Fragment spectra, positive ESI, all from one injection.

{"SpectrumId": "S1", "Pepmass": 704.3624, "Charge": "1+", "peaks": [[101.0705, 116, "C4H9N2O+"], [120.0802, 624, "C8H10N+"], [165.1016, 332, "C9H13N2O+"], [173.0915, 244, "C7H13N2O3+"], [201.0864, 746, "C8H13N2O4+"], [229.1541, 999, "C11H21N2O3+"], [230.1559, 125], [276.1340, 619, "C14H18N3O3+"], [339.2025, 143, "C16H27N4O4+"], [340.1890, 96, "C21H26NO3+"], [348.1558, 331], [365.1823, 250], [476.2138, 293], [477.2174, 97]]}
Call: C33H50N7O10+; most likely C33H49N7O10 as [M+H]+. No structure assigned. Likely class: Polypeptides. tR 4.2 min.

{"SpectrumId": "S2", "Pepmass": 349.2369, "Charge": "1+", "peaks": [[107.0845, 192, "C8H11+"], [133.1002, 197, "C10H13+"], [145.1002, 178, "C11H13+"], [147.1167, 199, "C11H15+"], [159.1164, 269, "C12H15+ (C9H18O4 lost)"], [187.1114, 158, "C13H15O+ (C8H18O3 lost)"], [241.1941, 248, "C18H25+ (C3H8O4 lost)"], [283.2054, 440, "C20H27O+ (CH6O3 lost)"], [285.2191, 167, "C20H29O+ (CH2O2 + H2O lost)"], [295.2048, 343, "C21H27O+ (3 H2O lost)"], [301.2166, 229, "C20H29O2+ (CH4O2 lost)"], [313.2160, 221, "C21H29O2+ (2 H2O lost)"], [331.2269, 218, "C21H31O3+ (H2O lost)"], [349.2374, 999, "C21H33O4+ precursor"]]}
Call: Composition C21H33O4+; not identified further. tR 4.5 min.

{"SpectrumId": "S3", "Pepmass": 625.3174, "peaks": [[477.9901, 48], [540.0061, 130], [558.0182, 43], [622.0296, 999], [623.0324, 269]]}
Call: No confident match or formula. tR 4.7 min.

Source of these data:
Species: Rattus norvegicus
Mass spectrometer: impact
Material: cecal content
Method: C18 reversed-phase UHPLC, positive mode, Bruker maXis Impact
Repository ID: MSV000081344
